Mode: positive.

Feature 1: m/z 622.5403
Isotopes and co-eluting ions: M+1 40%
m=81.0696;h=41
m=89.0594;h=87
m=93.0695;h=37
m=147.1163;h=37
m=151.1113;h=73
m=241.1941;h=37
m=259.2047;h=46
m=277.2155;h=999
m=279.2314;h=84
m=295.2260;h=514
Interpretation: Level 4: C38H68O5 | [M+NH4]+. RT 311 s. CE 35.
Assigned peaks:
  81.0696 = C6H9+
  151.1113 = C10H15O+
  259.2047 = C18H27O+
  277.2155 = C18H29O2+
  279.2314 = C18H31O2+
  295.2260 = C18H31O3+

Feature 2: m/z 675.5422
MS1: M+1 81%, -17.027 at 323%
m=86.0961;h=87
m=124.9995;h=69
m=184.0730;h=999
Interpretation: C37H76N2O6P+; most likely C37H75N2O6P as [M+H]+. No structure assigned. RT 312 s. CE 35.
Assigned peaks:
  86.0961 = C5H12N+
  124.9995 = C2H6O4P+
  184.0730 = C5H15NO4P+

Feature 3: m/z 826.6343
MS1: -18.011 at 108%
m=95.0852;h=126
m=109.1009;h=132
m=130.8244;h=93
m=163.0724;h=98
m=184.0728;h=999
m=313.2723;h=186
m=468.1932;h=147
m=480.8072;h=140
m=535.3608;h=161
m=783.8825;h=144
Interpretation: Formula only (level 4): ion C47H89NO8P+; adduct uncertain. RT 314 s. CE 35.
Assigned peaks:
  95.0852 = C7H11+
  109.1009 = C8H13+
  184.0728 = C5H15NO4P+
  313.2723 = C19H37O3+

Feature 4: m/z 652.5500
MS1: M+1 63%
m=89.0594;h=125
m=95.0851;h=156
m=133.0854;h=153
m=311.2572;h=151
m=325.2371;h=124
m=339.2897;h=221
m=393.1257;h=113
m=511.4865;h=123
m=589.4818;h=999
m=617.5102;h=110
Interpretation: The ion is C39H74NO6+. Likely class: Glycerolipids. RT 314 s. CE 35.
Assigned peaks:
  95.0851 = C7H11+
  311.2572 = C19H35O3+
  325.2371 = C19H33O4+
  339.2897 = C24H37N+•
  511.4865 = C36H63O+ (C3H11NO5 lost)
  589.4818 = C37H65O5+ (C2H9NO lost)
  617.5102 = C39H69O5+ (H2O + NH3 lost)

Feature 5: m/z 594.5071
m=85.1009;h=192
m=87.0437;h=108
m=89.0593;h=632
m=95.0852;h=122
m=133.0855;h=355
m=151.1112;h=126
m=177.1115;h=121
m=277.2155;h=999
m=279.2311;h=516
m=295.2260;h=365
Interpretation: C36H68NO5+; most likely C36H64O5 as [M+NH4]+. No structure assigned. RT 314 s. CE 35.
Assigned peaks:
  85.1009 = C6H13+
  87.0437 = C4H7O2+
  95.0852 = C7H11+
  151.1112 = C10H15O+
  277.2155 = C18H29O2+
  279.2311 = C18H31O2+
  295.2260 = C18H31O3+

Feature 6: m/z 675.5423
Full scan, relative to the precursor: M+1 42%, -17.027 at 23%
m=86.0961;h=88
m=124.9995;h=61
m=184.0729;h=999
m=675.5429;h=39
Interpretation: C37H76N2O6P+; most likely C37H75N2O6P as [M+H]+. No structure assigned. RT 314 s. CE 35.
Assigned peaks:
  86.0961 = C5H12N+
  124.9995 = C2H6O4P+
  184.0729 = C5H15NO4P+
  675.5429 = C37H76N2O6P+ precursor

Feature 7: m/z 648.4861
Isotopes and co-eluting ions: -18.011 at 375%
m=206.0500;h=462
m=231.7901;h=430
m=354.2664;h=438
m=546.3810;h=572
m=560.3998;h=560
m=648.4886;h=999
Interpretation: Unknown. RT 315 s. CE 35.

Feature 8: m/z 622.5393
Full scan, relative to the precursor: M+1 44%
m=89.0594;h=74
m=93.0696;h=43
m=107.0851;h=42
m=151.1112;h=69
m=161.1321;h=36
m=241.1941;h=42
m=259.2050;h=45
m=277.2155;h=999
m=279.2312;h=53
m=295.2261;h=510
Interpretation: Level 4: C38H68O5 | [M+NH4]+. RT 315 s. CE 35.
Assigned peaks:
  93.0696 = C7H9+
  107.0851 = C8H11+
  151.1112 = C10H15O+
  241.1941 = C18H25+
  259.2050 = C18H27O+
  277.2155 = C18H29O2+
  279.2312 = C18H31O2+
  295.2261 = C18H31O3+

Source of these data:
MS platform: Obitrap ID-X Tribrid
Study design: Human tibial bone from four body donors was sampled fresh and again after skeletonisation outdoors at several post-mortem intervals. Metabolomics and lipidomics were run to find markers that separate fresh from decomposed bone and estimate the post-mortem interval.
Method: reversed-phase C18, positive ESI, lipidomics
Run type: pooled QC
This injection: material: Bone
Study: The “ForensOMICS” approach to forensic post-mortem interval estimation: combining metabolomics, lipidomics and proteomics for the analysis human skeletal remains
